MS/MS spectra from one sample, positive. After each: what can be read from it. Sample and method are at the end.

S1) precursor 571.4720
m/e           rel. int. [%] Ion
67.0550       14            C5H7+
69.0705       33            C5H9+
81.0705       21            C6H9+
83.0861       36            C6H11+
93.0703       22            C7H9+
95.0860       19            C7H11+
97.1017       35            C7H13+
121.1016      27            C9H13+
135.1167      18            C10H15+
571.4717      100           precursor
Call: The ion is C37H63O4+. Confidence 0.99. Retention 6.6 min.

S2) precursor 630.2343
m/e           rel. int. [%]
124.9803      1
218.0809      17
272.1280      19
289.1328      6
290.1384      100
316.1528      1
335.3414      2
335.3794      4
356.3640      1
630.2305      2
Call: No annotation. Retention 5.5 min.

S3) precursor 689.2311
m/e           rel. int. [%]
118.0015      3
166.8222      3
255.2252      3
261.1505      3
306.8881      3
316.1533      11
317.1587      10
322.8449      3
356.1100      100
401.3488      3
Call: Unknown. Retention 6.8 min.

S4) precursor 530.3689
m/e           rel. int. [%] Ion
144.1019      2
203.0338      4
236.1490      9             C10H22NO5+
244.1694      100           C16H22NO+
288.1799      2
316.1536      7
494.3473      12            C28H48NO6+ loss of 2 H2O
512.3580      68            C28H50NO7+ loss of H2O
530.3681      27            precursor
Call: Ion C28H52NO8+, likely [M+H]+ of C28H51NO8; structure open. This ion alone may not settle the call. Confidence 0.78. Retention 6.7 min.

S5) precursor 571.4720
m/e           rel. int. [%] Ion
57.0707       17            C4H9+
67.0549       16            C5H7+
69.0706       29            C5H9+
81.0704       25            C6H9+
83.0861       37            C6H11+
93.0703       24            C7H9+
95.0859       23            C7H11+
97.1016       36            C7H13+
121.1016      21            C9H13+
571.4717      100           precursor
Call: The ion is C37H63O4+. Confidence 0.99. Retention 6.6 min.

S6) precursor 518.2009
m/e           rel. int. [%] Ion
201.0368      1
316.1540      17            C18H22NO4+
338.1363      1
340.1516      37            C18H23NNaO4+ loss of C6H10O6
356.1472      1
398.1554      1
428.1667      1
458.1776      4             C22H29NNaO8+ loss of C2H4O2
500.3215      2
518.1993      100           precursor
Call: Ion C24H33NNaO10+, likely [M+Na]+ of C24H33NO10; structure open. Confidence 0.97. Retention 5.7 min.

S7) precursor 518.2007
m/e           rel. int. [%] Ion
316.1534      4
335.3537      1
335.3964      1
338.1357      10            C18H21NNaO4+ loss of C6H12O6
340.1518      19            C18H23NNaO4+ loss of C6H10O6
398.1581      1             C20H25NNaO6+ loss of C4H8O4
428.1662      2
458.1777      4             C22H29NNaO8+ loss of C2H4O2
500.1861      1
518.1993      100           precursor
Call: Ion C24H33NNaO10+, likely [M+Na]+ of C24H33NO10; structure open. Confidence 0.93. Retention 5.7 min.

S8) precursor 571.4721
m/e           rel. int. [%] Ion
67.0548       15            C5H7+
69.0705       22            C5H9+
81.0704       20            C6H9+
83.0861       35            C6H11+
93.0703       20            C7H9+
95.0859       20            C7H11+
97.1016       33            C7H13+
111.1170      14            C8H15+
121.1013      24            C9H13+
571.4718      100           precursor
Call: The ion is C37H63O4+. Confidence 0.99. Retention 6.7 min.

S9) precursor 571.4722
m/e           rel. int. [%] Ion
67.0550       17            C5H7+
69.0705       32            C5H9+
81.0704       24            C6H9+
83.0860       39            C6H11+
93.0703       21            C7H9+
95.0859       21            C7H11+
97.1016       34            C7H13+
111.1170      16            C8H15+
121.1012      21            C9H13+
571.4717      100           precursor
Call: The ion is C37H63O4+. Confidence 0.99. Retention 6.7 min.

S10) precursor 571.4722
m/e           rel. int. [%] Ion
57.0707       16            C4H9+
67.0549       18            C5H7+
69.0706       28            C5H9+
81.0705       20            C6H9+
83.0861       35            C6H11+
93.0703       19            C7H9+
95.0859       21            C7H11+
97.1015       34            C7H13+
121.1012      22            C9H13+
571.4711      100           precursor
Call: The ion is C37H63O4+. Class: Glycerolipids. Confidence 0.99. Retention 6.6 min.

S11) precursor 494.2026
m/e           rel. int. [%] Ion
231.0895      7
262.1071      74            C14H16NO4+
300.1234      12            C17H18NO4+ loss of C7H14O6
316.1533      7             C18H22NO4+ loss of C6H10O6
332.1490      17            C18H22NO5+ loss of C6H10O5
366.1335      8             C21H20NO5+ loss of C3H12O5
426.1562      8             C23H24NO7+ loss of CH8O3
458.1808      45            C24H28NO8+ loss of 2 H2O
483.3517      7
494.2009      100           precursor
Call: The ion is C24H32NO10+. Confidence 0.94. Retention 6.0 min.

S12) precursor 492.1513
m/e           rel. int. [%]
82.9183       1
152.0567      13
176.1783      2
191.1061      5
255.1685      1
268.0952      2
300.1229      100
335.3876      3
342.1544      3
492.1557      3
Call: Not annotated. Retention 6.2 min.

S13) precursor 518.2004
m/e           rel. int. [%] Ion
197.8061      1
316.1539      15            C18H22NO4+
335.3109      3
338.1356      10            C18H21NNaO4+ loss of C6H12O6
340.1103      2
340.1516      32            C18H23NNaO4+ loss of C6H10O6
424.2014      1
428.1660      1
458.1780      2             C22H29NNaO8+ loss of C2H4O2
518.1994      100           precursor
Call: Ion C24H33NNaO10+, likely [M+Na]+ of C24H33NO10; structure open. Confidence 0.96. Retention 5.7 min.

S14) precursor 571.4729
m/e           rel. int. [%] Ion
55.0549       15            C4H7+
69.0707       31            C5H9+
81.0704       17            C6H9+
83.0860       33            C6H11+
93.0703       19            C7H9+
95.0859       19            C7H11+
97.1016       32            C7H13+
107.0858      15            C8H11+
121.1011      20            C9H13+
571.4718      100           precursor
Call: The ion is C37H63O4+. Confidence 0.99. Retention 6.4 min.

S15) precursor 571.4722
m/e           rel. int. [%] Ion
55.0550       15            C4H7+
67.0550       15            C5H7+
69.0706       26            C5H9+
81.0704       21            C6H9+
83.0860       34            C6H11+
93.0704       22            C7H9+
95.0860       23            C7H11+
97.1016       33            C7H13+
121.1014      24            C9H13+
571.4720      100           precursor
Call: The ion is C37H63O4+. Class: Glycerolipids. Confidence 0.99. Retention 6.8 min.

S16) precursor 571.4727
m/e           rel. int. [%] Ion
57.0706       19            C4H9+
69.0705       32            C5H9+
81.0705       22            C6H9+
83.0861       34            C6H11+
93.0703       18            C7H9+
95.0859       28            C7H11+
97.1014       38            C7H13+
121.1016      26            C9H13+
135.1167      17            C10H15+
571.4721      100           precursor
Call: The ion is C37H63O4+. Class: Glycerolipids. Confidence 0.99. Retention 6.4 min.

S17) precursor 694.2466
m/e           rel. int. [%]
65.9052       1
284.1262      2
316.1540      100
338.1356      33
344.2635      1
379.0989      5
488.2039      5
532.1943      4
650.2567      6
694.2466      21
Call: Not annotated. Retention 6.7 min.

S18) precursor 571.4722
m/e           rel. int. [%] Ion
67.0549       17            C5H7+
69.0705       32            C5H9+
79.0548       19            C6H7+
81.0704       25            C6H9+
83.0861       40            C6H11+
93.0703       23            C7H9+
95.0859       20            C7H11+
97.1016       42            C7H13+
121.1013      22            C9H13+
571.4717      100           precursor
Call: The ion is C37H63O4+. Confidence 0.99. Retention 6.8 min.

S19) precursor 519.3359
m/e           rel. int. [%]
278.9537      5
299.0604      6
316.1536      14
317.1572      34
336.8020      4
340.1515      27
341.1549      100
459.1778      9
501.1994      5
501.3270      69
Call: Not annotated. Retention 5.7 min.

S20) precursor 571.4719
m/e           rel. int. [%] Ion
69.0705       26            C5H9+
81.0704       21            C6H9+
83.0860       30            C6H11+
93.0702       18            C7H9+
95.0859       19            C7H11+
97.1016       35            C7H13+
107.0857      14            C8H11+
121.1014      22            C9H13+
135.1169      14            C10H15+
571.4718      100           precursor
Call: The ion is C37H63O4+. Confidence 0.99. Retention 6.6 min.

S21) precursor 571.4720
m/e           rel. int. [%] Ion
55.0550       14            C4H7+
69.0705       27            C5H9+
81.0704       20            C6H9+
83.0860       35            C6H11+
93.0704       20            C7H9+
95.0860       20            C7H11+
97.1016       39            C7H13+
111.1170      16            C8H15+
121.1014      20            C9H13+
571.4716      100           precursor
Call: The ion is C37H63O4+. Confidence 0.99. Retention 6.7 min.

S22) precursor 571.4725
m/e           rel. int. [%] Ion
57.0707       17            C4H9+
67.0549       19            C5H7+
69.0705       36            C5H9+
81.0703       26            C6H9+
83.0861       35            C6H11+
93.0703       20            C7H9+
97.1015       38            C7H13+
107.0860      18            C8H11+
121.1014      22            C9H13+
571.4716      100           precursor
Call: The ion is C37H63O4+. Confidence 0.99. Retention 6.4 min.

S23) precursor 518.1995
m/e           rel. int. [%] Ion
201.0365      1
316.1539      31
335.3539      1
335.3885      1
338.1374      3             C18H21NNaO4+ loss of C6H12O6
340.1515      55            C18H23NNaO4+ loss of C6H10O6
356.1470      1
518.1991      100           precursor
Call: Ion C24H33NNaO10+, likely [M+Na]+ of C24H33NO10; structure open. Confidence 0.97. Retention 5.7 min.

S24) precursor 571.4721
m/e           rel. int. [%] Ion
55.0550       16            C4H7+
69.0705       27            C5H9+
81.0704       23            C6H9+
83.0860       37            C6H11+
93.0702       22            C7H9+
95.0858       23            C7H11+
97.1015       36            C7H13+
107.0857      17            C8H11+
121.1013      24            C9H13+
571.4716      100           precursor
Call: The ion is C37H63O4+. Confidence 0.99. Retention 6.6 min.

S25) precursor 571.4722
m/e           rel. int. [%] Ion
67.0549       16            C5H7+
69.0706       33            C5H9+
81.0705       23            C6H9+
83.0861       41            C6H11+
93.0703       27            C7H9+
95.0860       26            C7H11+
97.1015       42            C7H13+
111.1170      18            C8H15+
121.1013      26            C9H13+
571.4720      100           precursor
Call: The ion is C37H63O4+. Confidence 0.99. Retention 6.7 min.

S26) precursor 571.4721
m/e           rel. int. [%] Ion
69.0706       29            C5H9+
81.0704       21            C6H9+
83.0861       37            C6H11+
93.0703       20            C7H9+
95.0859       24            C7H11+
97.1016       38            C7H13+
107.0857      16            C8H11+
111.1170      15            C8H15+
121.1014      23            C9H13+
571.4719      100           precursor
Call: The ion is C37H63O4+. Confidence 0.99. Retention 6.8 min.

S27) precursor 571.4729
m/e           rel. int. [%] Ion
55.0551       18            C4H7+
67.0549       15            C5H7+
69.0705       28            C5H9+
81.0703       17            C6H9+
83.0860       49            C6H11+
95.0858       21            C7H11+
97.1016       41            C7H13+
121.1013      21            C9H13+
135.1163      15            C10H15+
571.4719      100           precursor
Call: The ion is C37H63O4+. Class: Glycerolipids. Confidence 0.99. Retention 6.4 min.

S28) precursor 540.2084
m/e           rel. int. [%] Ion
60.9379       2
296.0936      3
300.1227      11            C17H18NO4+
316.1545      7             C18H22NO4+
328.1176      48            C18H18NO5+
360.1439      100           C19H22NO6+ loss of C6H12O6
Call: Ion C25H34NO12+, likely [M+H]+ of C25H33NO12; structure open. Confidence 0.95. Retention 5.8 min.

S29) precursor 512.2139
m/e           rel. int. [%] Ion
262.1070      100           C14H16NO4+
316.1548      94            C18H22NO4+ loss of C6H12O7
328.1549      15            C19H22NO4+ loss of C5H12O7
332.1476      18            C15H24O8+•
350.1597      73            C18H24NO6+ loss of C6H10O5
412.1746      18            C23H26NO6+ loss of CH8O5
458.1803      48            C24H28NO8+ loss of 3 H2O
476.1880      27
494.2013      80            C24H32NO10+ loss of H2O
512.2107      54            precursor
Call: Ion C24H34NO11+, likely [M+H]+ of C24H33NO11; structure open. Confidence 0.77. Retention 5.6 min.

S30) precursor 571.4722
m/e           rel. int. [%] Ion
67.0550       16            C5H7+
69.0705       30            C5H9+
81.0704       24            C6H9+
83.0860       37            C6H11+
93.0704       26            C7H9+
95.0859       19            C7H11+
97.1016       37            C7H13+
121.1014      22            C9H13+
135.1169      15            C10H15+
571.4715      100           precursor
Call: The ion is C37H63O4+. Class: Glycerolipids. Confidence 0.99. Retention 6.7 min.

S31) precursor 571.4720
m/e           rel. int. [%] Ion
69.0705       30            C5H9+
79.0548       16            C6H7+
81.0704       20            C6H9+
83.0861       42            C6H11+
93.0702       21            C7H9+
95.0859       22            C7H11+
97.1015       37            C7H13+
111.1172      17            C8H15+
121.1013      22            C9H13+
571.4715      100           precursor
Call: The ion is C37H63O4+. Confidence 0.99. Retention 6.8 min.

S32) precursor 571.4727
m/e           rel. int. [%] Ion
69.0705       35            C5H9+
81.0704       25            C6H9+
83.0860       36            C6H11+
93.0704       25            C7H9+
95.0858       18            C7H11+
97.1015       39            C7H13+
107.0859      16            C8H11+
121.1013      22            C9H13+
135.1167      18            C10H15+
571.4720      100           precursor
Call: The ion is C37H63O4+. Confidence 0.99. Retention 6.4 min.

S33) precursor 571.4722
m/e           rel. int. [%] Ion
55.0550       18            C4H7+
69.0705       33            C5H9+
79.0549       15            C6H7+
81.0704       21            C6H9+
83.0860       34            C6H11+
93.0704       22            C7H9+
95.0858       26            C7H11+
97.1015       39            C7H13+
121.1013      23            C9H13+
571.4719      100           precursor
Call: The ion is C37H63O4+. Confidence 0.99. Retention 6.5 min.

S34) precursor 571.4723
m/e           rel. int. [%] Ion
67.0548       17            C5H7+
69.0705       31            C5H9+
81.0704       25            C6H9+
83.0861       42            C6H11+
93.0703       24            C7H9+
95.0859       23            C7H11+
97.1016       38            C7H13+
111.1171      18            C8H15+
121.1013      26            C9H13+
571.4712      100           precursor
Call: The ion is C37H63O4+. Class: Glycerolipids. Confidence 0.99. Retention 6.8 min.

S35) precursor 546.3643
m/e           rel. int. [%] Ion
144.1018      2
236.1490      13            C10H22NO5+
288.1799      4
306.1911      1
510.3422      23            C28H48NO7+ loss of 2 H2O
528.3529      100           C28H50NO8+ loss of H2O
546.3633      38            precursor
Call: Ion C28H52NO9+, likely [M+H]+ of C28H51NO9; structure open. Confidence 0.71. Retention 6.3 min.

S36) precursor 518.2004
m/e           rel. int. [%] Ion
201.0371      1
316.1539      27
338.1354      2
340.1516      50            C18H23NNaO4+ loss of C6H10O6
356.1458      1
458.1806      1
518.1992      100           precursor
Call: Ion C24H33NNaO10+, likely [M+Na]+ of C24H33NO10; structure open. Confidence 0.97. Retention 5.7 min.

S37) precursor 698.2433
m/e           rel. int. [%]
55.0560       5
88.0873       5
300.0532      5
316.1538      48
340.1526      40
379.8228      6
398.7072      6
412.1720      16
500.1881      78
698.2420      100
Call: Unassigned. Retention 6.1 min.

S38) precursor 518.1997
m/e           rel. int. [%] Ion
201.0361      1
316.1541      31            C18H22NO4+
338.1366      2             C18H21NNaO4+ loss of C6H12O6
340.1516      54            C18H23NNaO4+ loss of C6H10O6
356.1478      1
518.1993      100           precursor
Call: Ion C24H33NNaO10+, likely [M+Na]+ of C24H33NO10; structure open. Confidence 0.97. Retention 5.7 min.

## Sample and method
Organism: Ptelea trifoliata
Acquired on: Orbitrap Fusion
Setting: botanical garden, adult live plants
Material: stem
Title: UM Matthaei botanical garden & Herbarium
